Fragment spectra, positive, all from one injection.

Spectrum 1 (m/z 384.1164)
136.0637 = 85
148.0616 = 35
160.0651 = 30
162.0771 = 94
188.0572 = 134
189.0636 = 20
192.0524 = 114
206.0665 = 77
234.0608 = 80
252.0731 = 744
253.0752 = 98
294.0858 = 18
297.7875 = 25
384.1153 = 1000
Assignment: [M+H]+ of C14H17N5O8. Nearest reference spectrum S-N6-succinyladenosine, O=C(O)CC(Nc1ncnc2c1ncn2C1OC(CO)C(O)C1O)C(=O)O; the fit is partial, so an isomer is as likely. Belongs to Purine nucleosides. Retention 1.4 min.
Peaks: 136.0637 C7H8N2O+•; 162.0771 C6H12NO4+; 192.0524 C7H6N5O2+ (C7H12O6 lost); 206.0665 C7H12NO6+ (C7H6N4O2 lost); 234.0608 C6H10N4O6+•; 384.1153 precursor

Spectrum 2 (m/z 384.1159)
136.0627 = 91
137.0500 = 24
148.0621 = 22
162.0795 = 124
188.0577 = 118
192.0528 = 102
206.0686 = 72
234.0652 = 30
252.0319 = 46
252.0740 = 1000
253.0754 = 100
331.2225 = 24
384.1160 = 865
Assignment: Level 2: S-N6-succinyladenosine | C14H17N5O8 | [M+H]+ | C(=O)(O)CC(Nc1ncnc2c1ncn2C1OC(CO)C(O)C1O)C(=O)O. Compound class: Nucleosides, nucleotides, and analogues > Purine nucleosides. Retention 1.4 min.
Peaks: 136.0627 C5H6N5+ protonated adenine; 162.0795 C9H10N2O+•; 188.0577 C8H6N5O+ (C6H12O7 lost); 192.0528 C7H6N5O2+ (C7H12O6 lost); 206.0686 C8H8N5O2+ (C6H10O6 lost); 252.0740 C9H10N5O4+ (*n1cnc2c(NC(CC(=O)O)C(=O)O)ncnc21); 384.1160 precursor

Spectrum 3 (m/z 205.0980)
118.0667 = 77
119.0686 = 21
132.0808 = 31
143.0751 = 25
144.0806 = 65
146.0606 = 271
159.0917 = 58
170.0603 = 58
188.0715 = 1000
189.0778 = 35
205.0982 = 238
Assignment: Tryptophan, C11H12N2O2, [M+H]+, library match (level 2). SMILES NC(Cc1c[nH]c2ccccc12)C(=O)O Ambiguous: O=C(O)CNCc1c[nH]c2ccccc12 fits too. (Indoles and derivatives). Retention 1.4 min.
Peaks: 118.0667 C8H8N+ (C3H5NO2 lost); 132.0808 C9H10N+ (C2H3NO2 lost); 144.0806 C10H10N+ (CH3NO2 lost); 146.0606 C9H8NO+ (C2H5NO lost); 159.0917 C10H11N2+ (CH2O2 lost); 170.0603 C11H8NO+ (H2O + NH3 lost); 188.0715 C11H10NO2+ (NH3 lost); 205.0982 precursor

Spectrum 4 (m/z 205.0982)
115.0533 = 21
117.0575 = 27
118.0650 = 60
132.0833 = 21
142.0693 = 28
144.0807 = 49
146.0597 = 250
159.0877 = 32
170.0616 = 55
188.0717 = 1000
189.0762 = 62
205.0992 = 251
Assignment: Tryptophan, C11H12N2O2, [M+H]+, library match (level 2). SMILES NC(Cc1c[nH]c2ccccc12)C(=O)O Could also be O=C(O)CNCc1c[nH]c2ccccc12. Belongs to Organoheterocyclic compounds / Indoles and derivatives. Retention 1.4 min.
Peaks: 118.0650 C8H8N+ (C3H5NO2 lost); 144.0807 C10H10N+ (CH3NO2 lost); 170.0616 C11H8NO+ (H2O + NH3 lost); 188.0717 C11H10NO2+ (NH3 lost); 205.0992 precursor

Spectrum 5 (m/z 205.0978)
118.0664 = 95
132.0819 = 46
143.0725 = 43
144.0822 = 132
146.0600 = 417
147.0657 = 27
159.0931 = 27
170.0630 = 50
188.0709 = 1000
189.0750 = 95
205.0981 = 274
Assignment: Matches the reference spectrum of Tryptophan. Formula C11H12N2O2, ion [M+H]+, structure NC(Cc1c[nH]c2ccccc12)C(=O)O. The spectrum does not separate it from O=C(O)CNCc1c[nH]c2ccccc12. (Indoles and derivatives). Retention 1.4 min.
Peaks: 118.0664 C8H8N+ (C3H5NO2 lost); 132.0819 C9H10N+ (C2H3NO2 lost); 144.0822 C10H10N+ (CH3NO2 lost); 146.0600 C9H8NO+ (C2H5NO lost); 159.0931 C10H11N2+ (CH2O2 lost); 188.0709 C11H10NO2+ (NH3 lost); 205.0981 precursor

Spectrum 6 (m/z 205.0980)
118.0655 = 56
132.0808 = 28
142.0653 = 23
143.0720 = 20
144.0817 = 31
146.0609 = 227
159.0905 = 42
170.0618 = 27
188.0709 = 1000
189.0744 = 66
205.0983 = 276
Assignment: [M+H]+ of Tryptophan (C11H12N2O2); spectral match. NC(Cc1c[nH]c2ccccc12)C(=O)O Alternative with the same formula: O=C(O)CNCc1c[nH]c2ccccc12. (Organoheterocyclic compounds > Indoles and derivatives). Retention 1.5 min.
Peaks: 118.0655 C8H8N+ (C3H5NO2 lost); 132.0808 C9H10N+ (C2H3NO2 lost); 144.0817 C10H10N+ (CH3NO2 lost); 146.0609 C9H8NO+ (C2H5NO lost); 170.0618 C11H8NO+ (H2O + NH3 lost); 188.0709 C11H10NO2+ (NH3 lost); 205.0983 precursor

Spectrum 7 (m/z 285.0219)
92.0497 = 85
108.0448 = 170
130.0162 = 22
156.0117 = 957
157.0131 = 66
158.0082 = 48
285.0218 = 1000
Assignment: Level 2: Sulfachloropyridazine | C10H9ClN4O2S | [M+H]+ | Nc1ccc(S(=O)(=O)Nc2ccc(Cl)nn2)cc1 Ambiguous: Sulfaclozine (Nc1ccc(S(=O)(=O)Nc2cncc(Cl)n2)cc1) fits too. Class: Benzenoids / Benzene and substituted derivatives. Retention 2.4 min.
Peaks: 92.0497 C6H6N+ (C4H4ClN3O2S lost); 108.0448 C6H6NO+ (C4H4ClN3OS lost); 156.0117 C6H6NO2S+ (C4H4ClN3 lost); 285.0218 precursor

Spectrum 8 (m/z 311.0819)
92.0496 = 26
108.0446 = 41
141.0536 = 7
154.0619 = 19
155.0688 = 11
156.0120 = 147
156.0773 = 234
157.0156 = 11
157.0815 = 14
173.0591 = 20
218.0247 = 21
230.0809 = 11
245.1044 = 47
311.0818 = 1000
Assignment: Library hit: Sulfadimethoxine; C12H14N4O4S; [M+H]+; COc1cc(NS(=O)(=O)c2ccc(N)cc2)nc(OC)n1. The isomer Sulfadoxine (COc1ncnc(NS(=O)(=O)c2ccc(N)cc2)c1OC) fits about as well. Belongs to Benzenoids / Benzene and substituted derivatives. Retention 3.3 min.
Peaks: 92.0496 C6H6N+; 108.0446 C6H6NO+; 154.0619 C6H8N3O2+ (C6H7NO2S lost); 156.0120 C6H6NO2S+ (C6H9N3O2 lost); 156.0773 C6H10N3O2+ (C6H5NO2S lost); 218.0247 C6H8N3O4S+ (C6H7N lost); 245.1044 C12H13N4O2+ (H2O2S lost); 311.0818 precursor

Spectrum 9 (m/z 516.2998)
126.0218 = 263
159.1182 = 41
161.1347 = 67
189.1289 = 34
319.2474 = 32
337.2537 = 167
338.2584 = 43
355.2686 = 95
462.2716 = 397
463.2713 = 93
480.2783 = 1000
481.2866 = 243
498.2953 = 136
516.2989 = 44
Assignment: Level 3: C26H45NO7S | [M+H]+ | taurohyocholic acid or isomer | CC(CCC(=O)NCCS(=O)(=O)O)C1CCC2C3C(O)C(O)C4CC(O)CCC4(C)C3CCC12C. Compound class: Steroids and steroid derivatives. Retention 3.5 min.
Peaks: 126.0218 C2H8NO3S+; 337.2537 C24H33O+ (C2H13NO6S lost); 355.2686 C21H39O2S+ (C5H7NO5 lost); 462.2716 C26H40NO4S+ (3 H2O lost); 480.2783 C26H42NO5S+ (2 H2O lost); 481.2866 C26H43NO5S+•; 516.2989 precursor

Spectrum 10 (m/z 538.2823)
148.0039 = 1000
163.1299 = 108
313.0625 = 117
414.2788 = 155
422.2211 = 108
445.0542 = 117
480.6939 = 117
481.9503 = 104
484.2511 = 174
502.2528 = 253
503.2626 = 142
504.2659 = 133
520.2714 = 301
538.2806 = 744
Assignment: Composition C26H45NNaO7S+; not identified further. Class: Steroids and steroid derivatives. Estimated probability 0.99. Retention 3.6 min.
Peaks: 520.2714 C26H43NNaO6S+ (H2O lost); 538.2806 precursor

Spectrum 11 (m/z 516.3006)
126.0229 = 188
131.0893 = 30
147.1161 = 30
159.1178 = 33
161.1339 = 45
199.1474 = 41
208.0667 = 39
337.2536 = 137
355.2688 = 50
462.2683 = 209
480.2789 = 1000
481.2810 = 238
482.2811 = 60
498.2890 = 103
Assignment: [M+H]+ of C26H45NO7S. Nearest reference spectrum taurohyocholic acid, CC(CCC(=O)NCCS(=O)(=O)O)C1CCC2C3C(O)C(O)C4CC(O)CCC4(C)C3CCC12C; the fit is partial, so an isomer is as likely. Belongs to Lipids and lipid-like molecules > Steroids and steroid derivatives. Retention 3.6 min.
Peaks: 126.0229 C2H8NO3S+; 337.2536 C24H33O+ (C2H13NO6S lost); 355.2688 C21H39O2S+ (C5H7NO5 lost); 462.2683 C26H40NO4S+ (3 H2O lost); 480.2789 C26H42NO5S+ (2 H2O lost); 498.2890 C26H44NO6S+ (H2O lost)

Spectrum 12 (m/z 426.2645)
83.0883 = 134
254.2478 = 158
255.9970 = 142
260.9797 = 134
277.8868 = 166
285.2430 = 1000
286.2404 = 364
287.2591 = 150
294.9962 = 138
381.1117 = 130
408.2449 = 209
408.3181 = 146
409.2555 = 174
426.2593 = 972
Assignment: [M+H]+ of LPE 14:0, C19H40NO7P (rule-based lipid annotation). Retention 6.3 min.
Peaks: 285.2430 C17H33O3+ (C2H8NO4P lost); 286.2404 C16H32NO3+ (C3H9O4P lost); 287.2591 C17H35O3+ (C2H6NO4P lost); 426.2593 precursor

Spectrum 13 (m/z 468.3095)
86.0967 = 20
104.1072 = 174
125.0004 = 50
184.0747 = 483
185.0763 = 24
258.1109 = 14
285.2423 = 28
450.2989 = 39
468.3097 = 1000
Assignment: [M+H]+ of LPC 14:0, C22H46NO7P (rule-based lipid annotation). Retention 6.3 min.
Peaks: 86.0967 C5H12N+; 104.1072 C5H14NO+; 125.0004 C2H6O4P+; 184.0747 C5H15NO4P+; 450.2989 C22H45NO6P+ (H2O lost); 468.3097 precursor

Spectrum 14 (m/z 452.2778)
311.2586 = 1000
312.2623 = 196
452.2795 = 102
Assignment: Level 3: LPE 16:1 | C21H42NO7P | [M+H]+. Retention 6.4 min.
Peaks: 311.2586 C19H35O3+ (C2H8NO4P lost); 452.2795 precursor

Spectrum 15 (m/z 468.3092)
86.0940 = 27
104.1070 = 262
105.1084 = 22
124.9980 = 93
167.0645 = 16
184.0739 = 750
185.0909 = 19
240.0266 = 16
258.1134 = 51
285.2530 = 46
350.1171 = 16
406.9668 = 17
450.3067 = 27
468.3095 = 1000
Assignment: [M+H]+ of LPC 14:0, C22H46NO7P (rule-based lipid annotation). Retention 6.4 min.
Peaks: 104.1070 C5H14NO+; 184.0739 C5H15NO4P+; 468.3095 precursor

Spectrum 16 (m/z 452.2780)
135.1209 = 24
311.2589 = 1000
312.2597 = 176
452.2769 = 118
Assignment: LPE 16:1, C21H42NO7P, [M+H]+; lysophosphatidylethanolamine by its class-specific fragments. Retention 6.4 min.
Peaks: 311.2589 C19H35O3+ (C2H8NO4P lost); 452.2769 precursor

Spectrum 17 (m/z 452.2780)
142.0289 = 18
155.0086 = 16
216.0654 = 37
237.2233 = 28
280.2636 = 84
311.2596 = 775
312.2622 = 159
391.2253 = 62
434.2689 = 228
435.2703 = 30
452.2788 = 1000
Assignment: Fragments are those of a lysophosphatidylethanolamine. Mass fits LPE 16:1, C21H42NO7P, as [M+H]+. Retention 6.5 min.
Peaks: 280.2636 C18H34NO+ (C3H9O6P lost); 311.2596 C19H35O3+ (C2H8NO4P lost); 391.2253 C19H36O6P+ (C2H7NO lost); 434.2689 C21H41NO6P+ (H2O lost); 452.2788 precursor

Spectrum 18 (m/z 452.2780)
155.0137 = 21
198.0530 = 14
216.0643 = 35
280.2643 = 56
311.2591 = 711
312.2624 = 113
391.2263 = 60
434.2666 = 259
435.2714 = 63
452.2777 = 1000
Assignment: lysophosphatidylethanolamine; LPE 16:1; C21H42NO7P; [M+H]+. Retention 6.6 min.
Peaks: 216.0643 C5H15NO6P+; 280.2643 C18H34NO+ (C3H9O6P lost); 311.2591 C19H35O3+ (C2H8NO4P lost); 391.2263 C19H36O6P+ (C2H7NO lost); 452.2777 precursor

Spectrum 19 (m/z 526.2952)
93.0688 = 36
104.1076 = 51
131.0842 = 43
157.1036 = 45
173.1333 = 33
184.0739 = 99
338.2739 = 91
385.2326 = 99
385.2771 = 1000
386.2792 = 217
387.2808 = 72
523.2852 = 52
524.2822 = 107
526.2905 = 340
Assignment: Composition C27H45NO7P+; not identified further. Class: Glycerophospholipids. Estimated probability 1.00. Retention 6.8 min.
Peaks: 104.1076 C5H14NO+; 184.0739 C5H15NO4P+; 385.2771 C25H37O3+ (C2H8NO4P lost); 526.2905 precursor

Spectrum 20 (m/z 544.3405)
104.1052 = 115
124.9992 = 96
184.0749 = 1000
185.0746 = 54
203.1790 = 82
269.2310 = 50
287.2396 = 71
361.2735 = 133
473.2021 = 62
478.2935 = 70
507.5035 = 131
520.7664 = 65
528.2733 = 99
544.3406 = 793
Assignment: Ion C28H51NO7P+, likely [M+H]+ of C28H50NO7P; structure open. Class: Glycerophospholipids. Estimated probability 0.93. Retention 6.9 min.
Peaks: 184.0749 C5H15NO4P+; 287.2396 C20H31O+; 478.2935 C23H45NO7P+ (C5H6 lost); 544.3406 precursor

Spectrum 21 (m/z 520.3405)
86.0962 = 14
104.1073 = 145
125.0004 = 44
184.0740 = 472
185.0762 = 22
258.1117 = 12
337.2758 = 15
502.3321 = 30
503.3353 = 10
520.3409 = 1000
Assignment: Lipid: LPC 18:2 (C26H50NO7P, [M+H]+). Retention 6.9 min.
Peaks: 104.1073 C5H14NO+; 125.0004 C2H6O4P+; 184.0740 C5H15NO4P+; 502.3321 C26H49NO6P+ (H2O lost); 520.3409 precursor

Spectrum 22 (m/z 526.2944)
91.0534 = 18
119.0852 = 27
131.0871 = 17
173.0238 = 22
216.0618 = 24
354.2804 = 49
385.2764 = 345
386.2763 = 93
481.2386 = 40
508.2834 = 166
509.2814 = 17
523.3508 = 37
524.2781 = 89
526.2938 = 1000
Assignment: lysophosphatidylethanolamine; LPE 22:6; C27H44NO7P; [M+H]+. The chain is known only by its carbons and double bonds. Retention 6.9 min.
Peaks: 119.0852 C9H11+; 131.0871 C10H11+; 354.2804 C24H36NO+ (C3H9O6P lost); 385.2764 C25H37O3+ (C2H8NO4P lost); 481.2386 C25H38O7P+ (C2H7N lost); 508.2834 C27H43NO6P+ (H2O lost); 526.2938 precursor

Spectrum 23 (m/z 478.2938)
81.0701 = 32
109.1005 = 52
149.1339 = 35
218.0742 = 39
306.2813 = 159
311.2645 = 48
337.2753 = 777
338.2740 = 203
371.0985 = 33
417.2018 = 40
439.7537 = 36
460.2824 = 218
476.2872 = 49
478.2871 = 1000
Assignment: Fragments are those of a lysophosphatidylethanolamine. Mass fits LPE 18:2, C23H44NO7P, as [M+H]+. Retention 6.9 min.
Peaks: 81.0701 C6H9+; 149.1339 C11H17+; 306.2813 C20H36NO+ (C3H9O6P lost); 337.2753 C21H37O3+ (C2H8NO4P lost); 460.2824 C23H43NO6P+ (H2O lost)

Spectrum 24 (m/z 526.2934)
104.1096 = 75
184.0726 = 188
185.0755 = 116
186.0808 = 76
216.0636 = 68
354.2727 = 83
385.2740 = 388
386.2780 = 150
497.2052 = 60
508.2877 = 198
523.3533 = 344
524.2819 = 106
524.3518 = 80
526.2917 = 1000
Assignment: Level 4: C27H45NO7P+. Retention 6.9 min.
Peaks: 216.0636 C5H15NO6P+; 526.2917 precursor

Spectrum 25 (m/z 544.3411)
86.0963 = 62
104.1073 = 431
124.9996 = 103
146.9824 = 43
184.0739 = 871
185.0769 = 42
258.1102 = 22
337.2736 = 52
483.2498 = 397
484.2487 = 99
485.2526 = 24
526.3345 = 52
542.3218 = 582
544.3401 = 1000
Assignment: Lipid LPC 20:4 (C28H50NO7P, [M+H]+); chains and positions are not fixed. Estimated probability 0.93. Retention 6.9 min.
Peaks: 86.0963 C5H12N+; 104.1073 C5H14NO+; 124.9996 C2H6O4P+; 184.0739 C5H15NO4P+; 526.3345 C28H49NO6P+ (H2O lost); 544.3401 precursor

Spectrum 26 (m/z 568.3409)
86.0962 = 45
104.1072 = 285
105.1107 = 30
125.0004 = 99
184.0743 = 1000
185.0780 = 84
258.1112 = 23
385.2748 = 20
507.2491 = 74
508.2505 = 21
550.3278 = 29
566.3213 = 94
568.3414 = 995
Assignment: Lipid: LPC 22:6 (C30H50NO7P, [M+H]+). Retention 7.0 min.
Peaks: 86.0962 C5H12N+; 104.1072 C5H14NO+; 125.0004 C2H6O4P+; 184.0743 C5H15NO4P+; 568.3414 precursor

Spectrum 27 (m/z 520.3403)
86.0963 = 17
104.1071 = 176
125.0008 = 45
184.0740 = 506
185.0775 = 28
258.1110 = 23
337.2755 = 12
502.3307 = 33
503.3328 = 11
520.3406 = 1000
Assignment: lysophosphatidylcholine; LPC 18:2; C26H50NO7P; [M+H]+. Retention 7.0 min.
Peaks: 104.1071 C5H14NO+; 125.0008 C2H6O4P+; 184.0740 C5H15NO4P+; 258.1110 C8H21NO6P+; 502.3307 C26H49NO6P+ (H2O lost); 520.3406 precursor

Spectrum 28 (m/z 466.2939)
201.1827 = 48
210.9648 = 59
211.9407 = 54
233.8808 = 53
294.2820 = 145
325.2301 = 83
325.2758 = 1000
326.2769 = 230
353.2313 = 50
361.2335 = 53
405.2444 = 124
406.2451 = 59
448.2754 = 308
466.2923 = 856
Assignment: lysophosphatidylethanolamine; LPE 17:1; C22H44NO7P; [M+H]+. Retention 7.0 min.
Peaks: 294.2820 C19H36NO+ (C3H9O6P lost); 325.2758 C20H37O3+ (C2H8NO4P lost); 466.2923 precursor

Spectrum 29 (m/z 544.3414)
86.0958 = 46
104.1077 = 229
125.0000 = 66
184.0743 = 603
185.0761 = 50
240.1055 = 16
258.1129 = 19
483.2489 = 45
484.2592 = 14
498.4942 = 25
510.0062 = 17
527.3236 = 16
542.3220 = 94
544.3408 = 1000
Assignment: [M+H]+ of LPC 20:4, C28H50NO7P (rule-based lipid annotation). The chain is known only by its carbons and double bonds. Retention 7.0 min.
Peaks: 104.1077 C5H14NO+; 125.0000 C2H6O4P+; 184.0743 C5H15NO4P+; 544.3408 precursor

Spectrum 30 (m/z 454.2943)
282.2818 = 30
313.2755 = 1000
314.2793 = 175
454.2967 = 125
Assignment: LPE 16:0, C21H44NO7P, [M+H]+; lysophosphatidylethanolamine by its class-specific fragments. Retention 7.0 min.
Peaks: 313.2755 C19H37O3+ (C2H8NO4P lost); 454.2967 precursor

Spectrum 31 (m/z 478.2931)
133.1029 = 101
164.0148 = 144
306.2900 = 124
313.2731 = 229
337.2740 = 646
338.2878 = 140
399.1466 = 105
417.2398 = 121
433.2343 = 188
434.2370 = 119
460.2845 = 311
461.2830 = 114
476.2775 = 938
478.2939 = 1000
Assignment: Level 3: LPE 18:2 | C23H44NO7P | [M+H]+. Retention 7.0 min.
Peaks: 337.2740 C21H37O3+ (C2H8NO4P lost); 460.2845 C23H43NO6P+ (H2O lost); 478.2939 precursor

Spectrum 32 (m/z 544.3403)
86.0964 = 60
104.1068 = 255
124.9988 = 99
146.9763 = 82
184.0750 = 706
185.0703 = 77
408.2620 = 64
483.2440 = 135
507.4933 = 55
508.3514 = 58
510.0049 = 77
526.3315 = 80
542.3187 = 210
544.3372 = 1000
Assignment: Lipid: LPC 20:4 (C28H50NO7P, [M+H]+). The chain is known only by its carbons and double bonds. Retention 7.0 min.
Peaks: 86.0964 C5H12N+; 104.1068 C5H14NO+; 184.0750 C5H15NO4P+; 526.3315 C28H49NO6P+ (H2O lost); 544.3372 precursor

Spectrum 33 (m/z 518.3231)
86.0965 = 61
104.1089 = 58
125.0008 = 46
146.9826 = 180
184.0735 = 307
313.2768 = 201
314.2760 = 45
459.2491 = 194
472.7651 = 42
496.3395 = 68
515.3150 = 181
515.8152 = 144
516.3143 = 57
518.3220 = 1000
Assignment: Composition C24H50NNaO7P+; not identified further. Class: Glycerophospholipids. Estimated probability 0.99. Retention 7.1 min.
Peaks: 86.0965 C5H12N+; 146.9826 C2H5NaO4P+; 313.2768 C19H37O3+; 459.2491 C21H41NaO7P+ (C3H9N lost); 518.3220 precursor

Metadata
Source: Mus musculus
Instrument: Bruker impact HD (Q-TOF)
Preparation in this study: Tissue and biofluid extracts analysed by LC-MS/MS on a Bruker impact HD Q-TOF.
Time: embryonic day 17.5
Treatment: saline (vehicle control)
Material: fetal intestine
Data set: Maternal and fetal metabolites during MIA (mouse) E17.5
